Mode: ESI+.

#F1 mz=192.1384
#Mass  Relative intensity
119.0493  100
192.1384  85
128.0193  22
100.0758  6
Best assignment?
Composition C12H18NO+; not identified further. Likely class: Benzene and substituted derivatives. Confidence 1.00. Eluted at 549 s.

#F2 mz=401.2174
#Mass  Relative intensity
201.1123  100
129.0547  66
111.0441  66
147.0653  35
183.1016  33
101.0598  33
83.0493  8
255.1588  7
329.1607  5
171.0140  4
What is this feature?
Fragment formulas: 201.1123 C10H17O4+, 147.0653 C6H11O4+, 129.0547 C6H9O3+, 111.0441 C6H7O2+. Composition C20H33O8+; not identified further. Likely class: Carboxylic acids and derivatives. Confidence 1.00. Eluted at 549 s.

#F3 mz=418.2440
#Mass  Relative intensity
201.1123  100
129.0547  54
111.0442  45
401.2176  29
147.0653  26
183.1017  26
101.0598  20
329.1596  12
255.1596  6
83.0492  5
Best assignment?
Tentative: (AA-BD)2 cylic (C20H32O8, [M+NH4]+), O=C1CCCCC(=O)OCCCCOC(=O)CCCCC(=O)OCCCCO1, or a close isomer. Eluted at 552 s.

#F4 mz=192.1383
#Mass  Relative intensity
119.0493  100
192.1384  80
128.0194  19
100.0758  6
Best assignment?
Main product ions: 119.0493 C8H7O+, 100.0758 C5H10NO+. Composition C12H18NO+; not identified further. Likely class: Benzene and substituted derivatives. Confidence 1.00. Eluted at 554 s.

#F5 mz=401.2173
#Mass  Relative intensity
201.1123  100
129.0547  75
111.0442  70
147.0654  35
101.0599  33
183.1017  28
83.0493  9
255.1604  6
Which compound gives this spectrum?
Main product ions: 201.1123 C10H17O4+, 129.0547 C6H9O3+, 111.0442 C6H7O2+. Composition C20H33O8+; not identified further. Likely class: Carboxylic acids and derivatives. Confidence 1.00. Eluted at 555 s.

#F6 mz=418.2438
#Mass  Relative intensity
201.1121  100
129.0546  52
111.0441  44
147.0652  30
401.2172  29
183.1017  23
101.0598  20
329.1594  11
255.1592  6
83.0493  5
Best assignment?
Peaks explained: 201.1121 C10H17O4+, 129.0546 C6H9O3+, 111.0441 C6H7O2+. Formula C20H32O8, ion [M+NH4]+. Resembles (AA-BD)2 cylic (O=C1CCCCC(=O)OCCCCOC(=O)CCCCC(=O)OCCCCO1) but not peak for peak; possibly an isomer. Eluted at 558 s.

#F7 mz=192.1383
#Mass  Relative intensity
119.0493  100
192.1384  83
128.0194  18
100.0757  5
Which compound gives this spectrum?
Peaks explained: 119.0493 C8H7O+, 100.0757 C5H10NO+. Composition C12H18NO+; not identified further. Likely class: Benzene and substituted derivatives. Confidence 1.00. Eluted at 559 s.

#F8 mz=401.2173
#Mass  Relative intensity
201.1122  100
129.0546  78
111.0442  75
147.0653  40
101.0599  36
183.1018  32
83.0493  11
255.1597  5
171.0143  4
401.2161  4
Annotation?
Composition C20H33O8+; not identified further. Likely class: Carboxylic acids and derivatives. Confidence 1.00. Eluted at 560 s.

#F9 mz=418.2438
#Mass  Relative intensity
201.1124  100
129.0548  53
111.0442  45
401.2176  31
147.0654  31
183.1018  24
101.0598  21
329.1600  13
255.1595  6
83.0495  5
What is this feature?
Formula C20H32O8, ion [M+NH4]+. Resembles (AA-BD)2 cylic (O=C1CCCCC(=O)OCCCCOC(=O)CCCCC(=O)OCCCCO1) but not peak for peak; possibly an isomer. Eluted at 563 s.

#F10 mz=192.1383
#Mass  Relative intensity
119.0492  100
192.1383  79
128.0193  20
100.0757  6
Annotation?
Composition C12H18NO+; not identified further. Likely class: Benzene and substituted derivatives. Confidence 1.00. Eluted at 564 s.

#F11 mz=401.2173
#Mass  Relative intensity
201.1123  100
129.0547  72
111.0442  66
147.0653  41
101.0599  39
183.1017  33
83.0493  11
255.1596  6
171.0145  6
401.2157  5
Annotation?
Fragments: 201.1123 C10H17O4+, 129.0547 C6H9O3+. Composition C20H33O8+; not identified further. Likely class: Carboxylic acids and derivatives. Confidence 1.00. Eluted at 566 s.

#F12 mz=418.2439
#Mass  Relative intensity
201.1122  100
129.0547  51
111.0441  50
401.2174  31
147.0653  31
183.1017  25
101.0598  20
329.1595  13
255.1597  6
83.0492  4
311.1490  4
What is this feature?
C20H32O8, [M+NH4]+: (AA-BD)2 cylic or an isomer (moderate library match). O=C1CCCCC(=O)OCCCCOC(=O)CCCCC(=O)OCCCCO1. Eluted at 568 s.

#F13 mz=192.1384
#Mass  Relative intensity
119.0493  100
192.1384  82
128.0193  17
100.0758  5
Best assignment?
Composition C12H18NO+; not identified further. Likely class: Benzene and substituted derivatives. Confidence 1.00. Eluted at 570 s.

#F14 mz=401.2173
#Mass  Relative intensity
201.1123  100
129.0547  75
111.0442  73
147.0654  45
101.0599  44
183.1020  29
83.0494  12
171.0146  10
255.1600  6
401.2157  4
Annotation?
Main product ions: 201.1123 C10H17O4+, 129.0547 C6H9O3+. Composition C20H33O8+; not identified further. Likely class: Carboxylic acids and derivatives. Confidence 1.00. Eluted at 571 s.

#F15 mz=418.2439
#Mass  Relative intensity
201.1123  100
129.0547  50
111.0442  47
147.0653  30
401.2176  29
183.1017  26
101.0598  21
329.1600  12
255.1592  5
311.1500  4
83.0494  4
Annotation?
Fragments: 201.1123 C10H17O4+, 129.0547 C6H9O3+, 111.0442 C6H7O2+. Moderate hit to (AA-BD)2 cylic, O=C1CCCCC(=O)OCCCCOC(=O)CCCCC(=O)OCCCCO1; C20H32O8 as [M+NH4]+. The formula is firmer than the structure. Eluted at 573 s.

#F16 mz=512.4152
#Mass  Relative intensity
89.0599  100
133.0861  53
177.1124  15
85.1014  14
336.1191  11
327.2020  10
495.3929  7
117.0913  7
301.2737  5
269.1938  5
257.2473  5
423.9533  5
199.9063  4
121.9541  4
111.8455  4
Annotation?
Main product ions: 177.1124 C8H17O4+, 133.0861 C6H13O3+, 89.0599 C4H9O2+. Composition C26H58NO8+; not identified further. Likely class: Organooxygen compounds. Confidence 0.99. Eluted at 575 s.

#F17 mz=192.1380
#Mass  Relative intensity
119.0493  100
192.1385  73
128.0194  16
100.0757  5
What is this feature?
Composition C12H18NO+; not identified further. Likely class: Benzene and substituted derivatives. Confidence 1.00. Eluted at 575 s.

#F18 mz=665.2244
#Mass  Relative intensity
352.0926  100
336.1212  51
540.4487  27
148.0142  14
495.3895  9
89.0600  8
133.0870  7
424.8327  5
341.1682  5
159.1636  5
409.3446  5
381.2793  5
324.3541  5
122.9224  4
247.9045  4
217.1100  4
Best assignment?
Unknown. Eluted at 579 s.

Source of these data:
Instrument: Q Exactive
Study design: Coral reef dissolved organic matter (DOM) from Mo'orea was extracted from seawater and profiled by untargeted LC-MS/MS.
This injection: method: Q Exactive LC-MS/MS, PPL extract; run type: pooled QC
Project: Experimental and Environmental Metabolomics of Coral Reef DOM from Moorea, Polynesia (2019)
